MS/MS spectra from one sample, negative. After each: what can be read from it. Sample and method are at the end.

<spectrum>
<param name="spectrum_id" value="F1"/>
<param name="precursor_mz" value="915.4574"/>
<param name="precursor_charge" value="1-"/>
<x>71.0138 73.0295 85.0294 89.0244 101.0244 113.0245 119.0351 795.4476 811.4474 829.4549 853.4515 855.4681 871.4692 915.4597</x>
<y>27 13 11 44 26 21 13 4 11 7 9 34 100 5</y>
<annotation>"C3H3O2-" "C3H5O2-" "C4H5O2-" "C3H5O3-" "C4H5O3-" "C5H5O3-" "C4H7O4-" "" "C42H67O15-" "" "" "" "C44H71O17- (loss of CO2)" "C45H71O19- (precursor)"</annotation>
</spectrum>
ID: C45H71O19-; most likely C45H72O19 as [M-H]-. No structure assigned. Collision energy 27.5.

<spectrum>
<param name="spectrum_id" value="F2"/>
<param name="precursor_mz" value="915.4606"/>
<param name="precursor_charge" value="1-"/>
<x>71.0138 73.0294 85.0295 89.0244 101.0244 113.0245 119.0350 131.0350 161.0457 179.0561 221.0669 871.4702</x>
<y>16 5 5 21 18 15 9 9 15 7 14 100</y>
<annotation>"C3H3O2-" "C3H5O2-" "C4H5O2-" "C3H5O3-" "C4H5O3-" "C5H5O3-" "C4H7O4-" "C5H7O4-" "C6H9O5-" "C6H11O6-" "C8H13O7-" "C44H71O17- (loss of CO2)"</annotation>
</spectrum>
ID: C45H71O19-; most likely C45H72O19 as [M-H]-. No structure assigned. Collision energy 27.5.

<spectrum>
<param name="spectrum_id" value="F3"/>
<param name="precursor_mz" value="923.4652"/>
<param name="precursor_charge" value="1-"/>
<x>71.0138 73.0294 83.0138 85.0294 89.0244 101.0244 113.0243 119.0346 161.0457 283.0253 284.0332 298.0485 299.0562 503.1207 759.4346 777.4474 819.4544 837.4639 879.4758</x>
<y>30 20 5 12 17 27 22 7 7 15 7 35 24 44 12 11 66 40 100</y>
<annotation>"C3H3O2-" "C3H5O2-" "C4H3O2-" "C4H5O2-" "C3H5O3-" "C4H5O3-" "C5H5O3-" "C4H7O4-" "C6H9O5-" "" "" "C16H10O6-•" "C16H11O6-" "C24H23O12-" "C42H63O12-" "" "C44H67O14-" "C44H69O15- (loss of C3H2O3)" "C46H71O16- (loss of CO2)"</annotation>
</spectrum>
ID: C47H71O18-; most likely C47H72O18 as [M-H]-. No structure assigned. Collision energy 27.5.

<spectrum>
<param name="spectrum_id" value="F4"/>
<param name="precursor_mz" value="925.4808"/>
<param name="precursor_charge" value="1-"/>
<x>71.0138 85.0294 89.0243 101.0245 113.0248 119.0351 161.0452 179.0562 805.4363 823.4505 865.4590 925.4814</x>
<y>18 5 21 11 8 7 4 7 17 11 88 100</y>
<annotation>"C3H3O2-" "C4H5O2-" "C3H5O3-" "C4H5O3-" "C5H5O3-" "C4H7O4-" "C6H9O5-" "C6H11O6-" "" "C43H67O15-" "C45H69O16- (loss of C2H4O2)" "C47H73O18- (precursor)"</annotation>
</spectrum>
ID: The ion is C47H73O18-. Class: Steroids and steroid derivatives. Collision energy 27.5.

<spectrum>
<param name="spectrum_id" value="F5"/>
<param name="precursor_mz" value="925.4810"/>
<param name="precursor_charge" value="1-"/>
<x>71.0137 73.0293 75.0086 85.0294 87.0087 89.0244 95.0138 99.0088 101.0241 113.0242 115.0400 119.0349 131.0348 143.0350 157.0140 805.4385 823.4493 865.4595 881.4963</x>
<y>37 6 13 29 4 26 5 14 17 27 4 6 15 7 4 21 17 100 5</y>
<annotation>"C3H3O2-" "C3H5O2-" "C2H3O3-" "C4H5O2-" "C3H3O3-" "C3H5O3-" "C5H3O2-" "C4H3O3-" "C4H5O3-" "C5H5O3-" "C5H7O3-" "C4H7O4-" "C5H7O4-" "C6H7O4-" "C6H5O5-" "C43H65O14-" "C43H67O15-" "C45H69O16- (loss of C2H4O2)" ""</annotation>
</spectrum>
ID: The ion is C47H73O18-. Collision energy 27.5.

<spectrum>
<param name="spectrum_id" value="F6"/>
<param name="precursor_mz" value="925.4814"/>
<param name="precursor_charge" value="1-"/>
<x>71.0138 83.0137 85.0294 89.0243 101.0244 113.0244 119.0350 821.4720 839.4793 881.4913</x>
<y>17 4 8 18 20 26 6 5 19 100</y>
<annotation>"C3H3O2-" "C4H3O2-" "C4H5O2-" "C3H5O3-" "C4H5O3-" "C5H5O3-" "C4H7O4-" "C44H69O14-" "C44H71O15- (loss of C3H2O3)" "C46H73O16- (loss of CO2)"</annotation>
</spectrum>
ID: C47H73O18-; most likely C47H74O18 as [M-H]-. No structure assigned. Collision energy 27.5.

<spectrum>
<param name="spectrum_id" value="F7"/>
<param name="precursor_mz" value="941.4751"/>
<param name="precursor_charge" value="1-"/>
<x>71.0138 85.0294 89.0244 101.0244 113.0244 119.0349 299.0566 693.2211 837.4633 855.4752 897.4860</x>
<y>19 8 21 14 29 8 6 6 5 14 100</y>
<annotation>"C3H3O2-" "C4H5O2-" "C3H5O3-" "C4H5O3-" "C5H5O3-" "C4H7O4-" "C16H11O6-" "" "C44H69O15-" "C44H71O16- (loss of C3H2O3)" "C46H73O17- (loss of CO2)"</annotation>
</spectrum>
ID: C47H73O19-; most likely C47H74O19 as [M-H]-. No structure assigned. Collision energy 27.5.

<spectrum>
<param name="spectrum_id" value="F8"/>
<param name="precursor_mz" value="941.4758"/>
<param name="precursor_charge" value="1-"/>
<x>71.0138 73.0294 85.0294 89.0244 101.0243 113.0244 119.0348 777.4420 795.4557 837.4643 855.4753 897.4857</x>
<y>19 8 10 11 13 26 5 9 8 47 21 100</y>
<annotation>"C3H3O2-" "C3H5O2-" "C4H5O2-" "C3H5O3-" "C4H5O3-" "C5H5O3-" "C4H7O4-" "C42H65O13-" "C42H67O14-" "C44H69O15-" "C44H71O16- (loss of C3H2O3)" "C46H73O17- (loss of CO2)"</annotation>
</spectrum>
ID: C47H73O19-; most likely C47H74O19 as [M-H]-. No structure assigned. Collision energy 27.5.

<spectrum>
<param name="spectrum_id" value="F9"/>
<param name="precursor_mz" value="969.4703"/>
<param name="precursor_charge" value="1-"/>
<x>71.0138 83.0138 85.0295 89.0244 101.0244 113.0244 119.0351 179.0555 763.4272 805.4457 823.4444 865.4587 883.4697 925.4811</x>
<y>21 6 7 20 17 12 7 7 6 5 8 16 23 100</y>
<annotation>"C3H3O2-" "C4H3O2-" "C4H5O2-" "C3H5O3-" "C4H5O3-" "C5H5O3-" "C4H7O4-" "C6H11O6-" "C41H63O13-" "" "" "C45H69O16-" "C45H71O17- (loss of C3H2O3)" "C47H73O18- (loss of CO2)"</annotation>
</spectrum>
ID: C48H73O20-; most likely C48H74O20 as [M-H]-. No structure assigned. Collision energy 27.5.
Ranked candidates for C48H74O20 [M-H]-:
  26% CC1CCC2(OC1O)OC1CC3C4CC=C5CC(OC6OC(CO)C(OC7OC(C)C(O)C(O)C7O)C(O)C6OC6OC(C)C(OC(=O)CC(=O)O)C(O)C6O)CCC5(C)C4CCC3(C)C1C2C
  3% CC1CCC2(OC1)OC1CC3C4CC=C5CC(OC6OC(CO)C(OC7OC(C)C(OC8OC(COC(=O)CC(=O)O)C(O)C(O)C8O)C(O)C7O)C(O)C6O)CCC5(C)C4CCC3(C)C1C2C (in silico)
  3% CC1CCC2(OC1)OC1CC3C4CC=C5CC(OC6OC(CO)C(O)C(OC7OC(C)C(OC8OC(COC(=O)CC(=O)O)C(O)C(O)C8O)C(O)C7O)C6O)CCC5(C)C4CCC3(C)C1C2C (in silico)
  68% none of these

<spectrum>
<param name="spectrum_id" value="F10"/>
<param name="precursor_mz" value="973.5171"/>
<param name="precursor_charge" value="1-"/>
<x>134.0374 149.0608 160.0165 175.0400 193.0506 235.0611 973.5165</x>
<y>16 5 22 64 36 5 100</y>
<annotation>"C8H6O2-•" "C9H9O2-" "" "C10H7O3-" "C10H9O4-" "C12H11O5-" "C52H77O17- (precursor)"</annotation>
</spectrum>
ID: C52H77O17-; most likely C52H78O17 as [M-H]-. No structure assigned. Collision energy 27.5.

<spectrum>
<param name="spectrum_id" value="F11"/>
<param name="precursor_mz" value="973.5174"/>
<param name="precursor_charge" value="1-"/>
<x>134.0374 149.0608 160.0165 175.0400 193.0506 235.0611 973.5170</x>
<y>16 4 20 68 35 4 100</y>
<annotation>"C8H6O2-•" "C9H9O2-" "" "C10H7O3-" "C10H9O4-" "C12H11O5-" "C52H77O17- (precursor)"</annotation>
</spectrum>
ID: C52H77O17-; most likely C52H78O17 as [M-H]-. No structure assigned. Collision energy 27.5.

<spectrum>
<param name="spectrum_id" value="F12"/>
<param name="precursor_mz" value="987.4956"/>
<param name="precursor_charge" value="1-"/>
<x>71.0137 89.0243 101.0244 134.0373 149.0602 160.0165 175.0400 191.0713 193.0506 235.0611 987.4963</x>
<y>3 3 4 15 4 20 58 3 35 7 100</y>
<annotation>"C3H3O2-" "C3H5O3-" "C4H5O3-" "C8H6O2-•" "C9H9O2-" "" "C10H7O3-" "C11H11O3-" "C10H9O4-" "C12H11O5-" "C52H75O18- (precursor)"</annotation>
</spectrum>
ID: C52H75O18-; most likely C52H76O18 as [M-H]-. No structure assigned. Collision energy 27.5.

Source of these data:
Study organism: Astragalus membranaceus
Acquired on: Q Exactive
Title: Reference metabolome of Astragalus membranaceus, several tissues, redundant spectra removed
